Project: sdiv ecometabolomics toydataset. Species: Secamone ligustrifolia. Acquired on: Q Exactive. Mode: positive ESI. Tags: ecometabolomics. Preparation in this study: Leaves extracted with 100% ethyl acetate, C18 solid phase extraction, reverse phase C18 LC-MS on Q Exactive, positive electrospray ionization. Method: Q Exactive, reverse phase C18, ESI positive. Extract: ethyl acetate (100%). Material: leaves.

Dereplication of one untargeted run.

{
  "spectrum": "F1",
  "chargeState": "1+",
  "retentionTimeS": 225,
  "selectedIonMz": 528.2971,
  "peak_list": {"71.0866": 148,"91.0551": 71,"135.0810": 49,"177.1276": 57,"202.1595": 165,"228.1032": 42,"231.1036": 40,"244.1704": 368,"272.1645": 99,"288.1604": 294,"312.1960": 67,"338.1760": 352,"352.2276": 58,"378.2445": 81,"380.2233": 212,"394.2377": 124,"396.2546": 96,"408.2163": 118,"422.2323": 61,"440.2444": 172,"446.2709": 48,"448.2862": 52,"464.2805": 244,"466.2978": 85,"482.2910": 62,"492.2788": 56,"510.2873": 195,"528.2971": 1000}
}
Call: The ion is C30H42NO7+. (p = 0.99).
Annotated peaks: m/z 528.2971 C30H42NO7+ (precursor); m/z 510.2873 C30H40NO6+ loss of H2O; m/z 482.2910 C29H40NO5+ loss of CH2O2; m/z 466.2978 C29H40NO4+ loss of CH2O3; m/z 464.2805 C29H38NO4+ loss of CH2O2 + H2O; m/z 448.2862 C29H38NO3+ loss of CH4O4; m/z 446.2709 C29H36NO3+ loss of CH6O4; m/z 440.2444 C26H34NO5+ loss of C4H8O2; m/z 422.2323 C23H34O7+•; m/z 408.2163 C22H32O7+•; m/z 396.2546 C25H34NO3+; m/z 394.2377 C25H32NO3+; m/z 380.2233 C24H30NO3+; m/z 378.2445 C25H32NO2+; m/z 352.2276 C23H30NO2+; m/z 338.1760 C21H24NO3+; m/z 312.1960 C20H26NO2+; m/z 288.1604 C17H22NO3+; m/z 272.1645 C17H22NO2+; m/z 244.1704 C16H22NO+; m/z 228.1032 C14H14NO2+; m/z 202.1595 C14H20N+; m/z 177.1276 C12H17O+; m/z 135.0810 C9H11O+; m/z 91.0551 C7H7+; m/z 71.0866 C5H11+

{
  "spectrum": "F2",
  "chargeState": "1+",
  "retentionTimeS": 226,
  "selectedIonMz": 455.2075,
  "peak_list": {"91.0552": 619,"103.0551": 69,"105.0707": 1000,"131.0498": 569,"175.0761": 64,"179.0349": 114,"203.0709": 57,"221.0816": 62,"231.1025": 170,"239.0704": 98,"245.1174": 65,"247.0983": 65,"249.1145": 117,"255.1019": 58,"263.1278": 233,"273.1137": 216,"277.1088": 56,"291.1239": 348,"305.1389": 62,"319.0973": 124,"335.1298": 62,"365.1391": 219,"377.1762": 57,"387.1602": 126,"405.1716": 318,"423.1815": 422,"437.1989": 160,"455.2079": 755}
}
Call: The ion is C26H31O7+. (p = 0.99).
Annotated peaks: m/z 455.2079 C26H31O7+ (precursor); m/z 437.1989 C26H29O6+ loss of H2O; m/z 423.1815 C25H27O6+ loss of CH4O; m/z 405.1716 C25H25O5+ loss of CH6O2; m/z 387.1602 C25H23O4+ loss of CH8O3; m/z 377.1762 C24H25O4+ loss of C2H6O3; m/z 365.1391 C22H21O5+ loss of C4H10O2; m/z 335.1298 C21H19O4+; m/z 305.1389 C17H21O5+; m/z 291.1239 C16H19O5+; m/z 277.1088 C15H17O5+; m/z 273.1137 C16H17O4+; m/z 263.1278 C15H19O4+; m/z 255.1019 C16H15O3+; m/z 247.0983 C14H15O4+; m/z 245.1174 C15H17O3+; m/z 239.0704 C15H11O3+; m/z 231.1025 C14H15O3+; m/z 221.0816 C12H13O4+; m/z 203.0709 C12H11O3+; m/z 179.0349 C9H7O4+; m/z 175.0761 C11H11O2+; m/z 131.0498 C9H7O+; m/z 105.0707 C8H9+; m/z 103.0551 C8H7+; m/z 91.0552 C7H7+

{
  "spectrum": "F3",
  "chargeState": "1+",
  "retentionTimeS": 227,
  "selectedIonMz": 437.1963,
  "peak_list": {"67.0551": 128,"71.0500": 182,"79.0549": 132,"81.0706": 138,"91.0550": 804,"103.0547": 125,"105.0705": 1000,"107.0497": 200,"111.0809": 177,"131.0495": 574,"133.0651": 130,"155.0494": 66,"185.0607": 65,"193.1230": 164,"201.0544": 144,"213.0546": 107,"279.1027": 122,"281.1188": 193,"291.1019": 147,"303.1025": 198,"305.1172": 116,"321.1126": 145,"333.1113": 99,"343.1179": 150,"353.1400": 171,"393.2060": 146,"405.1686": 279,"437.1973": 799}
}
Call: Tentative composition C26H29O6+. (p = 0.84).
Annotated peaks: m/z 437.1973 C26H29O6+ (precursor); m/z 393.2060 C25H29O4+ loss of CO2; m/z 353.1400 C21H21O5+ loss of C5H8O; m/z 343.1179 C19H19O6+ loss of C7H10; m/z 321.1126 C20H17O4+; m/z 305.1172 C20H17O3+; m/z 303.1025 C20H15O3+; m/z 291.1019 C19H15O3+; m/z 281.1188 C18H17O3+; m/z 279.1027 C18H15O3+; m/z 213.0546 C13H9O3+; m/z 193.1230 C12H17O2+; m/z 185.0607 C12H9O2+; m/z 155.0494 C11H7O+; m/z 133.0651 C9H9O+; m/z 131.0495 C9H7O+; m/z 111.0809 C7H11O+; m/z 107.0497 C7H7O+; m/z 105.0705 C8H9+; m/z 103.0547 C8H7+; m/z 91.0550 C7H7+; m/z 81.0706 C6H9+; m/z 79.0549 C6H7+; m/z 71.0500 C4H7O+; m/z 67.0551 C5H7+

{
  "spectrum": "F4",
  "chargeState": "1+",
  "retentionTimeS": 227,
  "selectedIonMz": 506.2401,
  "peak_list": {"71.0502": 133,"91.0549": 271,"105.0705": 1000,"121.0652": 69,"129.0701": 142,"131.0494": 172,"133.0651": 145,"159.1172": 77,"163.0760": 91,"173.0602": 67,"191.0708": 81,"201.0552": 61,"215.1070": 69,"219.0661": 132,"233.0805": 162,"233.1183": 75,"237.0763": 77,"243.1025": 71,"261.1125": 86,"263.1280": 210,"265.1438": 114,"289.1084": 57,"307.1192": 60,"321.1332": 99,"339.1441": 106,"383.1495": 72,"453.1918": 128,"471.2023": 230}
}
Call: C26H36NO9+; most likely C26H32O9 as [M+NH4]+. No structure assigned. (p = 0.95).
Annotated peaks: m/z 471.2023 C26H31O8+ loss of H2O + NH3; m/z 453.1918 C26H29O7+ loss of 2 H2O + NH3; m/z 339.1441 C17H23O7+; m/z 321.1332 C17H21O6+; m/z 307.1192 C16H19O6+; m/z 289.1084 C16H17O5+; m/z 265.1438 C15H21O4+; m/z 263.1280 C15H19O4+; m/z 261.1125 C15H17O4+; m/z 243.1025 C15H15O3+; m/z 237.0763 C12H13O5+; m/z 233.1183 C14H17O3+; m/z 219.0661 C12H11O4+; m/z 215.1070 C14H15O2+; m/z 201.0552 C12H9O3+; m/z 191.0708 C11H11O3+; m/z 173.0602 C11H9O2+; m/z 163.0760 C10H11O2+; m/z 159.1172 C12H15+; m/z 133.0651 C9H9O+; m/z 131.0494 C9H7O+; m/z 129.0701 C10H9+; m/z 121.0652 C8H9O+; m/z 105.0705 C8H9+; m/z 91.0549 C7H7+; m/z 71.0502 C4H7O+

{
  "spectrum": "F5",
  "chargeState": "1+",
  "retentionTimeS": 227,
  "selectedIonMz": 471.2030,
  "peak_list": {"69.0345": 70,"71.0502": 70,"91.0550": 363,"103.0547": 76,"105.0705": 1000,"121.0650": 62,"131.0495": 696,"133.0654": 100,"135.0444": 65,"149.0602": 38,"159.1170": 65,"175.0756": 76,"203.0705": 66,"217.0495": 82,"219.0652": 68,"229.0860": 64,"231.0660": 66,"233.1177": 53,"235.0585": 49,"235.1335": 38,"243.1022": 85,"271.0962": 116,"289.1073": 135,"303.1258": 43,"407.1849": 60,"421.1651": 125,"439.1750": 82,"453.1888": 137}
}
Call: The ion is C26H31O8+. (p = 1.00).
Annotated peaks: m/z 421.1651 C25H25O6+ loss of CH6O2; m/z 289.1073 C16H17O5+; m/z 243.1022 C15H15O3+; m/z 233.1177 C14H17O3+; m/z 231.0660 C13H11O4+; m/z 229.0860 C14H13O3+; m/z 219.0652 C12H11O4+; m/z 217.0495 C12H9O4+; m/z 203.0705 C12H11O3+; m/z 175.0756 C11H11O2+; m/z 159.1170 C12H15+; m/z 135.0444 C8H7O2+; m/z 133.0654 C9H9O+; m/z 131.0495 C9H7O+; m/z 121.0650 C8H9O+; m/z 105.0705 C8H9+; m/z 103.0547 C8H7+; m/z 91.0550 C7H7+; m/z 71.0502 C4H7O+; m/z 69.0345 C4H5O+

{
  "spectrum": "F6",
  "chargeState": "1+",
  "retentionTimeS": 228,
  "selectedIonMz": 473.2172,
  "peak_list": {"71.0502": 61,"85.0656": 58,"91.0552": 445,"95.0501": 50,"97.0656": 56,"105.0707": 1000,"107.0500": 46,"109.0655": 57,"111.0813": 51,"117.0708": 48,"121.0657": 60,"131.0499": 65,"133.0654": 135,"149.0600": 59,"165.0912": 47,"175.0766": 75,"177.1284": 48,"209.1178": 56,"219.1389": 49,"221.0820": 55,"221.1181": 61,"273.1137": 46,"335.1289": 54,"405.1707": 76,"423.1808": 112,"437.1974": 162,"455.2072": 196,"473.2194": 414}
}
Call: The ion is C26H33O8+. (p = 0.96).
Annotated peaks: m/z 473.2194 C26H33O8+ (precursor); m/z 455.2072 C26H31O7+ loss of H2O; m/z 437.1974 C26H29O6+ loss of 2 H2O; m/z 423.1808 C25H27O6+ loss of CH6O2; m/z 405.1707 C25H25O5+ loss of CH8O3; m/z 273.1137 C16H17O4+; m/z 221.1181 C13H17O3+; m/z 221.0820 C12H13O4+; m/z 219.1389 C14H19O2+; m/z 209.1178 C12H17O3+; m/z 177.1284 C12H17O+; m/z 175.0766 C11H11O2+; m/z 165.0912 C10H13O2+; m/z 149.0600 C9H9O2+; m/z 133.0654 C9H9O+; m/z 131.0499 C9H7O+; m/z 121.0657 C8H9O+; m/z 117.0708 C9H9+; m/z 111.0813 C7H11O+; m/z 109.0655 C7H9O+; m/z 107.0500 C7H7O+; m/z 105.0707 C8H9+; m/z 97.0656 C6H9O+; m/z 95.0501 C6H7O+; m/z 91.0552 C7H7+; m/z 85.0656 C5H9O+; m/z 71.0502 C4H7O+

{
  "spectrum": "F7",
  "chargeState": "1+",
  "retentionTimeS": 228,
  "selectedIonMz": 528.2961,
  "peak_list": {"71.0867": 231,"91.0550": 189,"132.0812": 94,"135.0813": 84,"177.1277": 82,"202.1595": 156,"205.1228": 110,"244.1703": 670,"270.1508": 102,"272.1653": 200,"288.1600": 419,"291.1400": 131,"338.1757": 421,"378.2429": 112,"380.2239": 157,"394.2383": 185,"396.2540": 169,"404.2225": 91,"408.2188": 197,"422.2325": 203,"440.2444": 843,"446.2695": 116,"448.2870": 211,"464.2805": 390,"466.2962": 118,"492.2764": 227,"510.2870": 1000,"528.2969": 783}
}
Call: The ion is C30H42NO7+. (p = 0.99).
Annotated peaks: m/z 528.2969 C30H42NO7+ (precursor); m/z 510.2870 C30H40NO6+ loss of H2O; m/z 492.2764 C30H38NO5+ loss of 2 H2O; m/z 466.2962 C29H40NO4+ loss of CH2O3; m/z 464.2805 C29H38NO4+ loss of CH2O2 + H2O; m/z 448.2870 C29H38NO3+ loss of CH4O4; m/z 446.2695 C29H36NO3+ loss of CH6O4; m/z 440.2444 C26H34NO5+ loss of C4H8O2; m/z 422.2325 C26H32NO4+; m/z 408.2188 C25H30NO4+; m/z 396.2540 C25H34NO3+; m/z 394.2383 C25H32NO3+; m/z 380.2239 C24H30NO3+; m/z 378.2429 C25H32NO2+; m/z 338.1757 C21H24NO3+; m/z 291.1400 C20H19O2+; m/z 288.1600 C17H22NO3+; m/z 272.1653 C17H22NO2+; m/z 270.1508 C17H20NO2+; m/z 244.1703 C16H22NO+; m/z 205.1228 C13H17O2+; m/z 202.1595 C14H20N+; m/z 177.1277 C12H17O+; m/z 135.0813 C9H11O+; m/z 132.0812 C9H10N+; m/z 91.0550 C7H7+; m/z 71.0867 C5H11+

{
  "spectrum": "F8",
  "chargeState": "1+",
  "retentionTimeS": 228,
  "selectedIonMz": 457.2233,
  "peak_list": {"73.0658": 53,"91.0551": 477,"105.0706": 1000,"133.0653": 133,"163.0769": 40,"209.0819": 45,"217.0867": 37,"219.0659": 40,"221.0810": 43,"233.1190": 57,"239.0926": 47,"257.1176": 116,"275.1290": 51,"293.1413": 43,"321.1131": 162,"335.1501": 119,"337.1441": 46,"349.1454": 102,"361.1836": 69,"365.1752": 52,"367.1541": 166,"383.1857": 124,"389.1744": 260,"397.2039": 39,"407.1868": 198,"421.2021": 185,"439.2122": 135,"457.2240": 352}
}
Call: The ion is C26H33O7+. (p = 0.97).
Annotated peaks: m/z 457.2240 C26H33O7+ (precursor); m/z 439.2122 C26H31O6+ loss of H2O; m/z 421.2021 C26H29O5+ loss of 2 H2O; m/z 407.1868 C25H27O5+ loss of CH6O2; m/z 383.1857 C23H27O5+ loss of C3H6O2; m/z 367.1541 C22H23O5+ loss of C4H10O2; m/z 365.1752 C23H25O4+ loss of C3H8O3; m/z 337.1441 C21H21O4+; m/z 335.1501 C18H23O6+; m/z 275.1290 C16H19O4+; m/z 257.1176 C16H17O3+; m/z 239.0926 C12H15O5+; m/z 233.1190 C14H17O3+; m/z 221.0810 C12H13O4+; m/z 219.0659 C12H11O4+; m/z 209.0819 C11H13O4+; m/z 133.0653 C9H9O+; m/z 105.0706 C8H9+; m/z 91.0551 C7H7+; m/z 73.0658 C4H9O+

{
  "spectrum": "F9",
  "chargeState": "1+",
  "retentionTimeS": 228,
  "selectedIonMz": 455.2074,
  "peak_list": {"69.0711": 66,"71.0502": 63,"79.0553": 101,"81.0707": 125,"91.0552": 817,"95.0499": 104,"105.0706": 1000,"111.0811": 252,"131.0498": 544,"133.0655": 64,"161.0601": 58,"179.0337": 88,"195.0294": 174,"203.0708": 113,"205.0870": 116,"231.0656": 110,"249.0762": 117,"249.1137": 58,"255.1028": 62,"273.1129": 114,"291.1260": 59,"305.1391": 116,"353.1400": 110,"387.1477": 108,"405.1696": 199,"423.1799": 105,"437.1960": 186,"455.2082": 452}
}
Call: The ion is C26H31O7+. (p = 0.99).
Annotated peaks: m/z 455.2082 C26H31O7+ (precursor); m/z 437.1960 C26H29O6+ loss of H2O; m/z 353.1400 C21H21O5+; m/z 305.1391 C17H21O5+; m/z 273.1129 C16H17O4+; m/z 255.1028 C16H15O3+; m/z 249.1137 C14H17O4+; m/z 249.0762 C13H13O5+; m/z 231.0656 C13H11O4+; m/z 205.0870 C12H13O3+; m/z 203.0708 C12H11O3+; m/z 195.0294 C9H7O5+; m/z 179.0337 C9H7O4+; m/z 161.0601 C10H9O2+; m/z 133.0655 C9H9O+; m/z 131.0498 C9H7O+; m/z 111.0811 C7H11O+; m/z 105.0706 C8H9+; m/z 95.0499 C6H7O+; m/z 91.0552 C7H7+; m/z 81.0707 C6H9+; m/z 79.0553 C6H7+; m/z 71.0502 C4H7O+; m/z 69.0711 C5H9+

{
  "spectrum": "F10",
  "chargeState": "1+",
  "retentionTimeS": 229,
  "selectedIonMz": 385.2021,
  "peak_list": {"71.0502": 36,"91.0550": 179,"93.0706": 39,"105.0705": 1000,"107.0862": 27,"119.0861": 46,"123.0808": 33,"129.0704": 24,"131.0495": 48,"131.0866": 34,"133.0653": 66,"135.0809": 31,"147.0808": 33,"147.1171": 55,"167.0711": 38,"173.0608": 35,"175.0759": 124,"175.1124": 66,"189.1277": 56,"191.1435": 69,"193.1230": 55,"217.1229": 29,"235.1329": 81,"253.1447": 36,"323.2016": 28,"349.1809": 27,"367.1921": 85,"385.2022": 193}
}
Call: The ion is C23H29O5+. (p = 0.99).
Annotated peaks: m/z 385.2022 C23H29O5+ (precursor); m/z 367.1921 C23H27O4+ loss of H2O; m/z 235.1329 C14H19O3+; m/z 193.1230 C12H17O2+; m/z 191.1435 C13H19O+; m/z 189.1277 C13H17O+; m/z 175.1124 C12H15O+; m/z 175.0759 C11H11O2+; m/z 147.1171 C11H15+; m/z 133.0653 C9H9O+; m/z 131.0495 C9H7O+; m/z 119.0861 C9H11+; m/z 105.0705 C8H9+; m/z 91.0550 C7H7+

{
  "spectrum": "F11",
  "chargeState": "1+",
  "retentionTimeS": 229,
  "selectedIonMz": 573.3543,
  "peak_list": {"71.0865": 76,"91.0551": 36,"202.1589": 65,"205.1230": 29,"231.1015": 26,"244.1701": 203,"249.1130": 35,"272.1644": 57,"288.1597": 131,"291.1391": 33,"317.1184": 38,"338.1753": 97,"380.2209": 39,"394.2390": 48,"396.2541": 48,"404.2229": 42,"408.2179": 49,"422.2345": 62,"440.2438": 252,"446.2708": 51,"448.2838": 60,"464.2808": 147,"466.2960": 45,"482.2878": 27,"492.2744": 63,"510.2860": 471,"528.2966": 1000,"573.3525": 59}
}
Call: No annotation.

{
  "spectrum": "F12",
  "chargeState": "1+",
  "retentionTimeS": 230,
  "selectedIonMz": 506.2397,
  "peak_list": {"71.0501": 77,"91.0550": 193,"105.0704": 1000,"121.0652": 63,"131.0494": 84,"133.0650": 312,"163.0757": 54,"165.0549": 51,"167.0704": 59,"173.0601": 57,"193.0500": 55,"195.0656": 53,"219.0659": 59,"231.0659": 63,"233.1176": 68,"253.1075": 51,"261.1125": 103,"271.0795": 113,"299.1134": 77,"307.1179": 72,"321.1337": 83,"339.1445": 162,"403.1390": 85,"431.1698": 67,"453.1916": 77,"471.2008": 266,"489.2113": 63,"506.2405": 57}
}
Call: C26H36NO9+; most likely C26H32O9 as [M+NH4]+. No structure assigned. (p = 0.94).
Annotated peaks: m/z 506.2405 C26H36NO9+ (precursor); m/z 453.1916 C26H29O7+ loss of 2 H2O + NH3; m/z 403.1390 C21H23O8+; m/z 339.1445 C17H23O7+; m/z 321.1337 C17H21O6+; m/z 307.1179 C16H19O6+; m/z 299.1134 C14H19O7+; m/z 261.1125 C15H17O4+; m/z 253.1075 C13H17O5+; m/z 233.1176 C14H17O3+; m/z 231.0659 C13H11O4+; m/z 219.0659 C12H11O4+; m/z 195.0656 C10H11O4+; m/z 193.0500 C10H9O4+; m/z 173.0601 C11H9O2+; m/z 167.0704 C9H11O3+; m/z 165.0549 C9H9O3+; m/z 163.0757 C10H11O2+; m/z 133.0650 C9H9O+; m/z 131.0494 C9H7O+; m/z 121.0652 C8H9O+; m/z 105.0704 C8H9+; m/z 91.0550 C7H7+; m/z 71.0501 C4H7O+

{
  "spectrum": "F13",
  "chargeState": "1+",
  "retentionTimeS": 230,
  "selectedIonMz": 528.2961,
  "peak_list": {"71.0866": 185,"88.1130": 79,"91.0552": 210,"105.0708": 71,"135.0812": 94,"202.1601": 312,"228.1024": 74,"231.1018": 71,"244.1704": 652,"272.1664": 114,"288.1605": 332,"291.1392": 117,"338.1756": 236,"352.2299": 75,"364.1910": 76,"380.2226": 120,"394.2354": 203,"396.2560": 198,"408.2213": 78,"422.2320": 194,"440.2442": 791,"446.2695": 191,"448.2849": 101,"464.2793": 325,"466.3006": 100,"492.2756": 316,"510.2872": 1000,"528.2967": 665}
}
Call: The ion is C30H42NO7+. (p = 0.99).
Annotated peaks: m/z 528.2967 C30H42NO7+ (precursor); m/z 510.2872 C30H40NO6+ loss of H2O; m/z 492.2756 C30H38NO5+ loss of 2 H2O; m/z 464.2793 C26H40O7+•; m/z 448.2849 C29H38NO3+ loss of CH4O4; m/z 446.2695 C29H36NO3+ loss of CH6O4; m/z 440.2442 C26H34NO5+ loss of C4H8O2; m/z 422.2320 C23H34O7+•; m/z 396.2560 C25H34NO3+; m/z 394.2354 C22H34O6+•; m/z 380.2226 C24H30NO3+; m/z 364.1910 C23H26NO3+; m/z 352.2299 C23H30NO2+; m/z 338.1756 C21H24NO3+; m/z 291.1392 C20H19O2+; m/z 288.1605 C17H22NO3+; m/z 272.1664 C17H22NO2+; m/z 244.1704 C16H22NO+; m/z 231.1018 C14H15O3+; m/z 228.1024 C14H14NO2+; m/z 202.1601 C14H20N+; m/z 135.0812 C9H11O+; m/z 105.0708 C8H9+; m/z 91.0552 C7H7+; m/z 88.1130 C5H14N+; m/z 71.0866 C5H11+

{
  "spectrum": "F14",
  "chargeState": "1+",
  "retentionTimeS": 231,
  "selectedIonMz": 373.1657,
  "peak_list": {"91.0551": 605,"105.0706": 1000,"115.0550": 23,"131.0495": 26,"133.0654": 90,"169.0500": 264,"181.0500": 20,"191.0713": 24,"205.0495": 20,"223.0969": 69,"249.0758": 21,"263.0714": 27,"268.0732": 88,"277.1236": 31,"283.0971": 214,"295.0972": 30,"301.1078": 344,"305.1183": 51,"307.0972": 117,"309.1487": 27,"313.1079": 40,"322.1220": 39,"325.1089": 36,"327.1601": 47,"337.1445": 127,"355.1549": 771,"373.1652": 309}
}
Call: The ion is C21H25O6+. (p = 1.00).
Annotated peaks: m/z 373.1652 C21H25O6+ (precursor); m/z 355.1549 C21H23O5+ loss of H2O; m/z 337.1445 C21H21O4+ loss of 2 H2O; m/z 327.1601 C20H23O4+ loss of CH2O2; m/z 313.1079 C18H17O5+ loss of C3H8O; m/z 307.0972 C19H15O4+ loss of C2H10O2; m/z 305.1183 C20H17O3+ loss of CH8O3; m/z 301.1078 C17H17O5+ loss of C4H8O; m/z 283.0971 C17H15O4+ loss of C4H10O2; m/z 223.0969 C12H15O4+; m/z 169.0500 C8H9O4+; m/z 133.0654 C9H9O+; m/z 105.0706 C8H9+; m/z 91.0551 C7H7+

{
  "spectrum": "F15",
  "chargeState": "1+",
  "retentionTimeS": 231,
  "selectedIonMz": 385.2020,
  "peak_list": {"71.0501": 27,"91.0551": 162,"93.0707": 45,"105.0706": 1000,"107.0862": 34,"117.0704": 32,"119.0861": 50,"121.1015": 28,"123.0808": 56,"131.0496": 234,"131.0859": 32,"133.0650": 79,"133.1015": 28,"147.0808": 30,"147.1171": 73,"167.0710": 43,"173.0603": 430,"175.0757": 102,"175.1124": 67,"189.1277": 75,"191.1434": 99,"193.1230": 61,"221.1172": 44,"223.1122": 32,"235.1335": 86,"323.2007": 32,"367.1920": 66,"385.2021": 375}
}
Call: The ion is C23H29O5+. (p = 0.99).
Annotated peaks: m/z 385.2021 C23H29O5+ (precursor); m/z 367.1920 C23H27O4+ loss of H2O; m/z 235.1335 C14H19O3+; m/z 221.1172 C13H17O3+; m/z 193.1230 C12H17O2+; m/z 191.1434 C13H19O+; m/z 189.1277 C13H17O+; m/z 175.1124 C12H15O+; m/z 175.0757 C11H11O2+; m/z 173.0603 C11H9O2+; m/z 167.0710 C9H11O3+; m/z 147.1171 C11H15+; m/z 133.0650 C9H9O+; m/z 131.0496 C9H7O+; m/z 123.0808 C8H11O+; m/z 119.0861 C9H11+; m/z 105.0706 C8H9+; m/z 93.0707 C7H9+; m/z 91.0551 C7H7+

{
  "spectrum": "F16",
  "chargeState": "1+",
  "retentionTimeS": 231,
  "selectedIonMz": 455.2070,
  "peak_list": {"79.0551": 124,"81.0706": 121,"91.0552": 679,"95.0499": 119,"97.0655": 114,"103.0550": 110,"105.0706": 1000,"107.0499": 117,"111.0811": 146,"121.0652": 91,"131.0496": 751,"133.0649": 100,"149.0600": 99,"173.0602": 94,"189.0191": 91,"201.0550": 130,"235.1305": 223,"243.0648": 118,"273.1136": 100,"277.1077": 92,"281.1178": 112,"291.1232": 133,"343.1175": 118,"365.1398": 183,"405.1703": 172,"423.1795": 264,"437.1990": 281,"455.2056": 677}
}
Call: The ion is C26H31O7+. (p = 0.99).
Annotated peaks: m/z 455.2056 C26H31O7+ (precursor); m/z 437.1990 C26H29O6+ loss of H2O; m/z 405.1703 C25H25O5+ loss of CH6O2; m/z 365.1398 C22H21O5+ loss of C4H10O2; m/z 291.1232 C16H19O5+; m/z 281.1178 C18H17O3+; m/z 277.1077 C15H17O5+; m/z 273.1136 C16H17O4+; m/z 201.0550 C12H9O3+; m/z 173.0602 C11H9O2+; m/z 149.0600 C9H9O2+; m/z 133.0649 C9H9O+; m/z 131.0496 C9H7O+; m/z 121.0652 C8H9O+; m/z 111.0811 C7H11O+; m/z 107.0499 C7H7O+; m/z 105.0706 C8H9+; m/z 103.0550 C8H7+; m/z 97.0655 C6H9O+; m/z 95.0499 C6H7O+; m/z 91.0552 C7H7+; m/z 81.0706 C6H9+; m/z 79.0551 C6H7+

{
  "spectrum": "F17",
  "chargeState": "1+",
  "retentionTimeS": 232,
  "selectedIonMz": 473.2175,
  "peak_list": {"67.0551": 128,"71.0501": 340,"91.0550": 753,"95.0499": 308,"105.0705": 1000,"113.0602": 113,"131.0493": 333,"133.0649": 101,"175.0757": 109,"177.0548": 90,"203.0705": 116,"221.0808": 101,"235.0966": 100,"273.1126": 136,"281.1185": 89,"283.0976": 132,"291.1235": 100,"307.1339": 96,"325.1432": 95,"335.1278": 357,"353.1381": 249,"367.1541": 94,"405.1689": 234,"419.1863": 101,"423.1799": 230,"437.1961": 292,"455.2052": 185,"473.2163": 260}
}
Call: The ion is C26H33O8+. (p = 0.96).
Annotated peaks: m/z 473.2163 C26H33O8+ (precursor); m/z 437.1961 C26H29O6+ loss of 2 H2O; m/z 419.1863 C26H27O5+ loss of 3 H2O; m/z 367.1541 C22H23O5+; m/z 307.1339 C20H19O3+; m/z 291.1235 C16H19O5+; m/z 283.0976 C17H15O4+; m/z 281.1185 C18H17O3+; m/z 273.1126 C16H17O4+; m/z 235.0966 C13H15O4+; m/z 221.0808 C12H13O4+; m/z 203.0705 C12H11O3+; m/z 177.0548 C10H9O3+; m/z 175.0757 C11H11O2+; m/z 133.0649 C9H9O+; m/z 131.0493 C9H7O+; m/z 113.0602 C6H9O2+; m/z 105.0705 C8H9+; m/z 95.0499 C6H7O+; m/z 91.0550 C7H7+; m/z 71.0501 C4H7O+; m/z 67.0551 C5H7+

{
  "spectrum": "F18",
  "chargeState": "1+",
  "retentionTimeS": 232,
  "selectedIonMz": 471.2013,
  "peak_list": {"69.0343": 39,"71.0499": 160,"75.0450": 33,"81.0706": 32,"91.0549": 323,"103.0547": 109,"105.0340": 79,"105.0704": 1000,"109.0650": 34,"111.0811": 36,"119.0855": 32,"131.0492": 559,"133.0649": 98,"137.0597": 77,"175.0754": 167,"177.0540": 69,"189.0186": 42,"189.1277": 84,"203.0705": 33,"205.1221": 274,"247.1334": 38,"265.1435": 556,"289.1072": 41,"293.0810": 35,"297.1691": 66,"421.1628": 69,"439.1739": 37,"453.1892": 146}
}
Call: The ion is C26H31O8+. (p = 0.95).
Annotated peaks: m/z 289.1072 C16H17O5+; m/z 265.1435 C15H21O4+; m/z 189.1277 C13H17O+; m/z 175.0754 C11H11O2+; m/z 137.0597 C8H9O2+; m/z 133.0649 C9H9O+; m/z 131.0492 C9H7O+; m/z 105.0704 C8H9+; m/z 105.0340 C7H5O+; m/z 103.0547 C8H7+; m/z 91.0549 C7H7+; m/z 71.0499 C4H7O+

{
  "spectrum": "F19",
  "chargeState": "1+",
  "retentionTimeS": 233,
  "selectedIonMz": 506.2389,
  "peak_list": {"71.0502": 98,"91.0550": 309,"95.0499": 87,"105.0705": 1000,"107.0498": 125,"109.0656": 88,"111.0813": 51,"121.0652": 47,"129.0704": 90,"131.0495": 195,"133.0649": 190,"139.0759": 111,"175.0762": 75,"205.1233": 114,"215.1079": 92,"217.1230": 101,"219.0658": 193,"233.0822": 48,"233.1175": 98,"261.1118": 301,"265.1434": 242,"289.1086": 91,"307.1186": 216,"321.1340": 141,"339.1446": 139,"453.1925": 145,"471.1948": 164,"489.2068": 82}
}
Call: C26H36NO9+; most likely C26H32O9 as [M+NH4]+. No structure assigned. (p = 0.95).
Annotated peaks: m/z 453.1925 C26H29O7+ loss of 2 H2O + NH3; m/z 339.1446 C17H23O7+; m/z 321.1340 C17H21O6+; m/z 307.1186 C16H19O6+; m/z 289.1086 C16H17O5+; m/z 265.1434 C15H21O4+; m/z 233.1175 C14H17O3+; m/z 233.0822 C13H13O4+; m/z 219.0658 C12H11O4+; m/z 217.1230 C14H17O2+; m/z 215.1079 C14H15O2+; m/z 205.1233 C13H17O2+; m/z 175.0762 C11H11O2+; m/z 139.0759 C8H11O2+; m/z 133.0649 C9H9O+; m/z 131.0495 C9H7O+; m/z 129.0704 C10H9+; m/z 121.0652 C8H9O+; m/z 111.0813 C7H11O+; m/z 109.0656 C7H9O+; m/z 107.0498 C7H7O+; m/z 105.0705 C8H9+; m/z 95.0499 C6H7O+; m/z 91.0550 C7H7+; m/z 71.0502 C4H7O+

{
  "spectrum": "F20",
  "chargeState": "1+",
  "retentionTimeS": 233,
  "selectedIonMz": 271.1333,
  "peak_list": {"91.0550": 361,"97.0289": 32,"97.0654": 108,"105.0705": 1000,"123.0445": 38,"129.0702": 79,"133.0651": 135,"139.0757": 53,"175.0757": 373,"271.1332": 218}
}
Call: The ion is C17H19O3+. (p = 1.00).
Annotated peaks: m/z 271.1332 C17H19O3+ (precursor); m/z 175.0757 C11H11O2+ loss of C6H8O; m/z 139.0757 C8H11O2+; m/z 133.0651 C9H9O+; m/z 129.0702 C10H9+; m/z 105.0705 C8H9+; m/z 97.0654 C6H9O+; m/z 91.0550 C7H7+
